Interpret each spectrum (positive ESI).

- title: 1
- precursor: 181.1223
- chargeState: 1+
57.0704   23 C4H9+,
79.0548   6 C6H7+,
81.0703   6 C6H9+,
83.0495   25 C5H7O+ loss of C6H10O,
83.0863   6 C6H11+ loss of C5H6O2,
95.0495   18 C6H7O+ loss of C5H10O,
95.0857   12 C7H11+ loss of C4H6O2,
97.0651   13 C6H9O+ loss of C5H8O,
105.0702   5 C8H9+ loss of C3H8O2,
107.0857   21 C8H11+ loss of C3H6O2,
121.1013   23 C9H13+ loss of C2H4O2,
123.0809   7 C8H11O+ loss of C3H6O,
125.0597   58 C7H9O2+ loss of C4H8,
135.0805   7 C9H11O+ loss of C2H6O,
135.1169   22 C10H15+ loss of CH2O2,
145.1013   11 C11H13+ loss of 2 H2O,
163.1118   100 C11H15O+ loss of H2O,
181.1221   59 precursor
$$$$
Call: Likely formula C11H16O2 ([M+H]+, ion C11H17O2+). Elutes at 7.4 min.
Structure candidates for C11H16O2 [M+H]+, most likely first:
3-methyl-1-(7-oxabicyclo[2.2.1]heptan-2-yl)but-2-en-1-one, CC(C)=CC(=O)C1CC2CCC1O2 (0.05)
2,2-dimethyl-5,6,7,8-tetrahydro-3H-chromen-4-one, CC1(C)CC(=O)C2=C(CCCC2)O1 (0.05)
CC(C)=CC(=O)CC1CCCC1=O (in silico) (0.03)
not listed (0.87)

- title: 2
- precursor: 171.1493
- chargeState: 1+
55.0549   8 C4H7+,
56.9081   1,
72.0450   83 C3H6NO+ loss of C6H13N,
83.0861   25 C6H11+ loss of C3H8N2O,
89.0715   100 C3H9N2O+ loss of C6H10,
92.0499   2,
107.9499   2,
143.0857   2,
148.9769   5,
153.0117   2,
156.0933   3,
171.1493   91 precursor
$$$$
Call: Likely formula C9H18N2O ([M+H]+, ion C9H19N2O+). Elutes at 7.9 min.
Structure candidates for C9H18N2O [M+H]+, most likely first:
3-Cyclohexyl-1,1-dimethylurea, CN(C)C(=O)NC1CCCCC1 (0.28)
not listed (0.72)

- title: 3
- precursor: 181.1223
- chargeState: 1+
55.0551   6 C4H7+,
57.0705   23 C4H9+,
69.0705   8 C5H9+,
81.0708   7 C6H9+,
83.0497   24 C5H7O+ loss of C6H10O,
93.0702   9 C7H9+ loss of C4H8O2,
95.0500   9 C6H7O+ loss of C5H10O,
95.0862   10 C7H11+ loss of C4H6O2,
97.0652   20 C6H9O+ loss of C5H8O,
107.0859   27 C8H11+ loss of C3H6O2,
121.1015   46 C9H13+ loss of C2H4O2,
125.0599   55 C7H9O2+ loss of C4H8,
135.0796   6,
135.1166   21 C10H15+ loss of CH2O2,
163.1120   100 C11H15O+ loss of H2O,
181.1224   83 precursor
$$$$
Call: Likely formula C11H16O2 ([M+H]+, ion C11H17O2+). Elutes at 7.3 min.
Structure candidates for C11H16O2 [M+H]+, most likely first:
3-methyl-1-(7-oxabicyclo[2.2.1]heptan-2-yl)but-2-en-1-one, CC(C)=CC(=O)C1CC2CCC1O2 (0.05)
2,2-dimethyl-5,6,7,8-tetrahydro-3H-chromen-4-one, CC1(C)CC(=O)C2=C(CCCC2)O1 (0.05)
CC(C)=CC(=O)CC1CCCC1=O (in silico) (0.03)
not listed (0.87)

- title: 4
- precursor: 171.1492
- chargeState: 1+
55.0548   8 C4H7+,
69.0704   2,
72.0450   87 C3H6NO+ loss of C6H13N,
83.0860   23 C6H11+ loss of C3H8N2O,
89.0714   100 C3H9N2O+ loss of C6H10,
89.9397   2,
130.9657   1,
148.9771   4,
156.0930   2,
171.1493   87 precursor
$$$$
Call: Likely formula C9H18N2O ([M+H]+, ion C9H19N2O+). Elutes at 7.9 min.
Structure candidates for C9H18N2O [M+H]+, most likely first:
3-Cyclohexyl-1,1-dimethylurea, CN(C)C(=O)NC1CCCCC1 (0.28)
not listed (0.72)

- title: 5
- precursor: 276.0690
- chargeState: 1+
70.9955   5 C3H3S+,
98.0238   3 C4H4NO2+,
158.0718   3,
195.8868   2,
198.0916   13 C13H12NO+ loss of CH2O2S,
205.0316   15 C11H9O2S+ loss of C3H5NO,
219.0487   14 C12H11O2S+ loss of C2H3NO,
219.9095   7,
230.0637   47 C13H12NOS+ loss of CH2O2,
234.0585   62 C12H12NO2S+ loss of C2H2O,
246.0596   3,
248.0740   77 C13H14NO2S+ loss of CO,
248.1029   3,
258.0587   23 C14H12NO2S+ loss of H2O,
258.1115   4,
276.0690   100 precursor
$$$$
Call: The ion is C14H14NO3S+. Elutes at 7.9 min.

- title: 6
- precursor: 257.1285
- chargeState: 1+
140.0682   18,
184.0765   7 C12H10NO+ loss of C3H7NO,
184.1120   13 C13H14N+ loss of C2H3NO2,
197.0834   14 C13H11NO+•,
200.0946   19 C12H12N2O+•,
201.1388   15 C13H17N2+ loss of C2O2,
212.1069   33 C14H14NO+ loss of CH3NO,
213.0658   12 C12H9N2O2+ loss of C3H8,
213.1010   7,
214.1104   15 C13H14N2O+•,
227.0814   13 C13H11N2O2+ loss of C2H6,
228.0882   48,
229.0748   7,
229.0967   33,
229.1337   100 C14H17N2O+ loss of CO,
241.0977   16 C14H13N2O2+ loss of CH4,
242.1047   68 C14H14N2O2+•,
257.1284   97 precursor
$$$$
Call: The ion is C15H17N2O2+. Elutes at 7.4 min.

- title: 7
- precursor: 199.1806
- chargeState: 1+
50.9199   1,
55.0550   4 C4H7+,
69.0705   2,
72.0452   6 C3H6NO+,
74.0970   100 C4H12N+,
83.0858   7 C6H11+,
100.0761   29 C5H10NO+ loss of C6H13N,
134.9330   1,
160.1928   1,
194.9438   4,
199.1806   25 precursor
$$$$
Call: Likely formula C11H22N2O ([M+H]+, ion C11H23N2O+). Class: Organic carbonic acids and derivatives. Elutes at 8.0 min.
Structure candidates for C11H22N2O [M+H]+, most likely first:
3-cyclohexyl-1,1-diethylurea, CCN(CC)C(=O)NC1CCCCC1 (0.20)
not listed (0.80)

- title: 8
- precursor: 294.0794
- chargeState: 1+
69.0151   1,
70.9957   3,
98.0241   2,
159.0806   2,
191.0524   1,
198.0914   9 C13H12NO+ loss of CH4O3S,
205.0319   12 C11H9O2S+ loss of C3H7NO2,
216.0480   1,
219.0478   11 C12H11O2S+ loss of C2H5NO2,
230.0635   34 C13H12NOS+ loss of CH2O2 + H2O,
234.0584   47 C12H12NO2S+ loss of C2H4O2,
243.0896   3,
246.0585   2,
248.0740   64 C13H14NO2S+ loss of CH2O2,
258.0583   21 C14H12NO2S+ loss of 2 H2O,
276.0689   100 C14H14NO3S+ loss of H2O,
294.0794   7 precursor
$$$$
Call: Likely formula C14H15NO4S ([M+H]+, ion C14H16NO4S+). Elutes at 7.9 min.

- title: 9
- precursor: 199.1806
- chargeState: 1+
55.0548   3,
66.0782   1,
69.0704   2,
72.0448   6 C3H6NO+,
74.0970   100 C4H12N+,
83.0861   8 C6H11+,
100.0761   25 C5H10NO+ loss of C6H13N,
117.1022   3,
135.1168   2,
194.9430   4,
199.1805   22 precursor
$$$$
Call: Likely formula C11H22N2O ([M+H]+, ion C11H23N2O+). Class: Organic carbonic acids and derivatives. Elutes at 7.6 min.
Structure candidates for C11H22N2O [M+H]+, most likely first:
3-cyclohexyl-1,1-diethylurea, CCN(CC)C(=O)NC1CCCCC1 (0.20)
not listed (0.80)

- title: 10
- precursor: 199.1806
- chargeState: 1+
55.0549   3,
67.9392   2,
67.9831   1,
69.0703   3,
72.0450   6 C3H6NO+,
74.0971   100 C4H12N+,
83.0861   7 C6H11+,
100.0762   31 C5H10NO+ loss of C6H13N,
117.1027   3,
143.0859   2,
194.9437   4,
199.1807   25 precursor
$$$$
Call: Likely formula C11H22N2O ([M+H]+, ion C11H23N2O+). Class: Organic carbonic acids and derivatives. Elutes at 7.8 min.
Structure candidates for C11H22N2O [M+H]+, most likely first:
3-cyclohexyl-1,1-diethylurea, CCN(CC)C(=O)NC1CCCCC1 (0.20)
not listed (0.80)

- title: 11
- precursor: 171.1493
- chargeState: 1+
55.0550   10 C4H7+,
72.0450   82 C3H6NO+ loss of C6H13N,
83.0860   26 C6H11+ loss of C3H8N2O,
89.0714   100 C3H9N2O+ loss of C6H10,
92.9350   1,
107.9504   2,
148.9763   4,
156.0940   2,
171.1492   87 precursor
$$$$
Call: Likely formula C9H18N2O ([M+H]+, ion C9H19N2O+). Elutes at 7.7 min.
Structure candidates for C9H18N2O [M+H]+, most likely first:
3-Cyclohexyl-1,1-dimethylurea, CN(C)C(=O)NC1CCCCC1 (0.28)
not listed (0.72)

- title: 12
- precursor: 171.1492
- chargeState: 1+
55.0550   11 C4H7+,
72.0450   84 C3H6NO+ loss of C6H13N,
75.8826   1,
83.0861   26 C6H11+ loss of C3H8N2O,
89.0715   100 C3H9N2O+ loss of C6H10,
104.0305   1,
107.9506   2,
148.9771   4,
171.1493   88 precursor
$$$$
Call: Likely formula C9H18N2O ([M+H]+, ion C9H19N2O+). Elutes at 7.8 min.
Structure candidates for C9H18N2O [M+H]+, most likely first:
3-Cyclohexyl-1,1-dimethylurea, CN(C)C(=O)NC1CCCCC1 (0.28)
not listed (0.72)

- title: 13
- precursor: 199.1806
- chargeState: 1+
55.0549   3,
72.0451   6 C3H6NO+,
74.0970   100 C4H12N+,
83.0861   8 C6H11+,
93.0707   2,
100.0762   32 C5H10NO+ loss of C6H13N,
157.1012   3,
194.9430   2,
199.1807   27 precursor
$$$$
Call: Likely formula C11H22N2O ([M+H]+, ion C11H23N2O+). Class: Organic carbonic acids and derivatives. Elutes at 7.9 min.
Structure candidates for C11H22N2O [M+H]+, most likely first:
3-cyclohexyl-1,1-diethylurea, CCN(CC)C(=O)NC1CCCCC1 (0.20)
not listed (0.80)

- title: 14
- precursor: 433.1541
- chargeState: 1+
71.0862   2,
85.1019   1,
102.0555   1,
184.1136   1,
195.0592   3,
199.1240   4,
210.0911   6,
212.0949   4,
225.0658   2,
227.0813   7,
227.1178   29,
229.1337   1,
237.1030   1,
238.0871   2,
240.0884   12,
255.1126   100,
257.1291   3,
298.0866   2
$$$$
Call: Unassigned. Elutes at 7.6 min.

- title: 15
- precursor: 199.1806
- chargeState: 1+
55.0550   1,
69.0704   3,
72.0448   5 C3H6NO+,
74.0970   100 C4H12N+,
83.0858   6 C6H11+,
100.0761   30 C5H10NO+ loss of C6H13N,
117.1028   1,
142.8812   1,
143.0858   1,
157.1003   2,
171.1168   2,
194.9434   4,
199.1806   23 precursor
$$$$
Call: Likely formula C11H22N2O ([M+H]+, ion C11H23N2O+). Class: Organic carbonic acids and derivatives. Elutes at 7.5 min.
Structure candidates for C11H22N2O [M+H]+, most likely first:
3-cyclohexyl-1,1-diethylurea, CCN(CC)C(=O)NC1CCCCC1 (0.20)
not listed (0.80)

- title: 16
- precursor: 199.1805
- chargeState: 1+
55.0550   2,
69.0703   2,
72.0450   6 C3H6NO+,
74.0970   100 C4H12N+,
83.0859   9 C6H11+,
100.0761   33 C5H10NO+ loss of C6H13N,
141.0829   2,
194.9435   5,
199.1807   28 precursor
$$$$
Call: Likely formula C11H22N2O ([M+H]+, ion C11H23N2O+). Class: Organic carbonic acids and derivatives. Elutes at 7.4 min.
Structure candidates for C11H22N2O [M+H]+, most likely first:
3-cyclohexyl-1,1-diethylurea, CCN(CC)C(=O)NC1CCCCC1 (0.20)
not listed (0.80)

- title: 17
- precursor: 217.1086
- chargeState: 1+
98.0606   4,
111.0444   4,
112.8647   3,
155.0703   6,
173.0808   3,
174.1026   75 C10H12N3+ loss of HNCO,
200.0819   100 C11H10N3O+ loss of NH3,
217.1067   18 precursor
$$$$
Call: The ion is C11H13N4O+. Elutes at 7.6 min.

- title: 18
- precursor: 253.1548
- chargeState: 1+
54.0517   5,
57.0705   8 C4H9+,
59.0841   5,
71.0860   20 C5H11+,
85.0401   96 C3H5N2O+,
99.0807   26 C6H11O+,
137.0710   7 C7H9N2O+,
141.0545   13 C7H9O3+,
155.0818   80 C7H11N2O2+ loss of C6H10O,
197.1171   14 C11H17O3+ loss of C2H4N2,
219.9754   10,
219.9976   15,
253.1554   100 precursor
$$$$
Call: Level 4: C13H20N2O3 | [M+H]+. Elutes at 7.9 min.

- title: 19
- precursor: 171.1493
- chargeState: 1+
55.0549   10 C4H7+,
60.0439   1,
64.0687   1,
69.0706   2,
72.0450   88 C3H6NO+ loss of C6H13N,
83.0861   26 C6H11+ loss of C3H8N2O,
89.0714   100 C3H9N2O+ loss of C6H10,
130.9653   1,
148.9769   4,
171.1493   86 precursor
$$$$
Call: Likely formula C9H18N2O ([M+H]+, ion C9H19N2O+). Elutes at 8.0 min.
Structure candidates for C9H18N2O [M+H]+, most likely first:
3-Cyclohexyl-1,1-dimethylurea, CN(C)C(=O)NC1CCCCC1 (0.28)
not listed (0.72)

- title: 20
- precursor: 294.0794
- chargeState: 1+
69.0155   1,
70.9957   3,
98.0238   2,
159.0804   2,
198.0916   9 C13H12NO+ loss of CH4O3S,
205.0316   10 C11H9O2S+ loss of C3H7NO2,
214.0872   1,
219.0478   11 C12H11O2S+ loss of C2H5NO2,
230.0636   29 C13H12NOS+ loss of CH2O2 + H2O,
234.0583   45 C12H12NO2S+ loss of C2H4O2,
243.0887   3,
246.0593   2,
248.0738   58 C13H14NO2S+ loss of CH2O2,
258.0582   19 C14H12NO2S+ loss of 2 H2O,
259.0385   1,
276.0689   100 C14H14NO3S+ loss of H2O,
294.0804   9 precursor
$$$$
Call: Likely formula C14H15NO4S ([M+H]+, ion C14H16NO4S+). Elutes at 8.0 min.

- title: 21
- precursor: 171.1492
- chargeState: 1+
55.0549   10 C4H7+,
72.0450   82 C3H6NO+ loss of C6H13N,
83.0861   27 C6H11+ loss of C3H8N2O,
89.0714   100 C3H9N2O+ loss of C6H10,
143.0858   2,
148.9767   4,
156.0939   2,
171.1493   84 precursor
$$$$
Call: Likely formula C9H18N2O ([M+H]+, ion C9H19N2O+). Elutes at 7.3 min.
Structure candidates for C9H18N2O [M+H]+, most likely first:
3-Cyclohexyl-1,1-dimethylurea, CN(C)C(=O)NC1CCCCC1 (0.28)
not listed (0.72)

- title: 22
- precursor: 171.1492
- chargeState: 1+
55.0550   9 C4H7+,
63.9462   1,
69.0706   2,
72.0450   90 C3H6NO+ loss of C6H13N,
83.0861   28 C6H11+ loss of C3H8N2O,
89.0714   100 C3H9N2O+ loss of C6H10,
130.9669   2,
148.9771   4,
156.0932   3,
171.1493   87 precursor
$$$$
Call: Likely formula C9H18N2O ([M+H]+, ion C9H19N2O+). Elutes at 7.4 min.
Structure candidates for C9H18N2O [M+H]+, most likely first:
3-Cyclohexyl-1,1-dimethylurea, CN(C)C(=O)NC1CCCCC1 (0.28)
not listed (0.72)

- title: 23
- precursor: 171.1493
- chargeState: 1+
50.0225   1,
55.0549   11 C4H7+,
63.9082   1,
72.0450   86 C3H6NO+ loss of C6H13N,
83.0861   24 C6H11+ loss of C3H8N2O,
89.0715   100 C3H9N2O+ loss of C6H10,
89.0928   1,
89.9403   1,
105.8832   1,
111.0545   1,
143.0856   2,
148.9772   4,
159.8817   2,
171.1493   89 precursor
$$$$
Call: Likely formula C9H18N2O ([M+H]+, ion C9H19N2O+). Elutes at 7.5 min.
Structure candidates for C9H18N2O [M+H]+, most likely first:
3-Cyclohexyl-1,1-dimethylurea, CN(C)C(=O)NC1CCCCC1 (0.28)
not listed (0.72)

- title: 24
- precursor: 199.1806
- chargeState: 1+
55.0549   4,
69.0706   4,
71.0501   1,
72.0449   6 C3H6NO+,
74.0970   100 C4H12N+,
83.0859   8 C6H11+,
84.9420   1,
100.0761   32 C5H10NO+ loss of C6H13N,
116.8800   2,
143.8377   2,
194.9433   5,
196.8618   2,
199.1802   28 precursor
$$$$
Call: Likely formula C11H22N2O ([M+H]+, ion C11H23N2O+). Class: Organic carbonic acids and derivatives. Elutes at 7.5 min.
Structure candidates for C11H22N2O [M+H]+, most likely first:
3-cyclohexyl-1,1-diethylurea, CCN(CC)C(=O)NC1CCCCC1 (0.20)
not listed (0.80)

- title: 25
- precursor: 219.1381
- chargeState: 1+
69.0705   9 C5H9+,
119.0849   13 C9H11+,
121.1015   15 C9H13+ loss of C5H6O2,
133.1014   8 C10H13+ loss of C4H6O2,
135.0793   9,
145.1008   9 C11H13+ loss of C3H6O2,
149.0597   100 C9H9O2+ loss of C5H10,
149.0952   13,
159.1169   11 C12H15+ loss of C2H4O2,
163.0751   15 C10H11O2+ loss of C4H8,
163.1115   6 C11H15O+ loss of C3H4O,
172.9926   12,
173.1325   13 C13H17+ loss of CH2O2,
177.1283   11 C12H17O+ loss of C2H2O,
195.9722   7,
201.1275   10 C14H17O+ loss of H2O,
203.1434   36,
219.1381   34 precursor
$$$$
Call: The ion is C14H19O2+. Elutes at 8.0 min.

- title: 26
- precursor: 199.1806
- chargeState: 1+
55.0549   3,
69.0705   3,
72.0450   6 C3H6NO+,
74.0970   100 C4H12N+,
83.0860   8 C6H11+,
86.1136   1,
100.0761   28 C5H10NO+ loss of C6H13N,
117.1024   3,
138.0790   1,
155.0941   2,
157.0999   2,
194.9441   4,
199.1805   26 precursor
$$$$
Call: Likely formula C11H22N2O ([M+H]+, ion C11H23N2O+). Class: Organic carbonic acids and derivatives. Elutes at 7.7 min.
Structure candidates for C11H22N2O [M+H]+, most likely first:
3-cyclohexyl-1,1-diethylurea, CCN(CC)C(=O)NC1CCCCC1 (0.20)
not listed (0.80)

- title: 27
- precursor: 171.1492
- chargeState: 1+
55.0549   9 C4H7+,
58.9627   1,
72.0450   84 C3H6NO+ loss of C6H13N,
83.0861   24 C6H11+ loss of C3H8N2O,
89.0714   100 C3H9N2O+ loss of C6H10,
107.9504   1,
148.9768   3,
156.0931   2,
171.1492   91 precursor
$$$$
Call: Likely formula C9H18N2O ([M+H]+, ion C9H19N2O+). Elutes at 7.6 min.
Structure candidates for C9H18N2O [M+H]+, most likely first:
3-Cyclohexyl-1,1-dimethylurea, CN(C)C(=O)NC1CCCCC1 (0.28)
not listed (0.72)

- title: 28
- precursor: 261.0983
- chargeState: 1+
161.9070   2,
172.0856   2,
174.1026   100 C10H12N3+ loss of C2HNO3,
200.0818   83 C11H10N3O+ loss of CH3NO2,
200.1026   4,
216.0753   2,
217.1084   14 C11H13N4O+ loss of CO2,
224.2209   3
$$$$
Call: Likely formula C12H12N4O3 ([M+H]+, ion C12H13N4O3+). Elutes at 7.5 min.

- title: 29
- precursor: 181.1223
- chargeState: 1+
57.0705   10 C4H9+,
79.0546   11 C6H7+,
81.0702   15 C6H9+,
83.0493   6,
93.0701   22 C7H9+ loss of C4H8O2,
95.0857   24 C7H11+ loss of C4H6O2,
97.0649   9 C6H9O+ loss of C5H8O,
107.0857   38 C8H11+ loss of C3H6O2,
109.1010   10 C8H13+ loss of C3H4O2,
119.0856   7 C9H11+ loss of C2H6O2,
121.1015   29 C9H13+ loss of C2H4O2,
125.0598   21 C7H9O2+ loss of C4H8,
135.0804   9,
135.1169   58 C10H15+ loss of CH2O2,
139.0752   12 C8H11O2+ loss of C3H6,
145.1002   14,
163.1118   76 C11H15O+ loss of H2O,
181.1224   100 precursor
$$$$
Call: Level 2: Dihydroactinidiolide | C11H16O2 | [M+H]+ | CC1(C)CCCC2(C)OC(=O)C=C12. Class: Organoheterocyclic compounds > Benzofurans. Elutes at 7.6 min.

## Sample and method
Sample origin: Stanieria cyanosphaera SAG 33.87
Mass spectrometer: Q Exactive HF
Extract: solid-phase extraction of supernatant
Method: C18 reverse phase, positive ESI, Q Exactive HF
Material: culture supernatant (SPE)
Dataset: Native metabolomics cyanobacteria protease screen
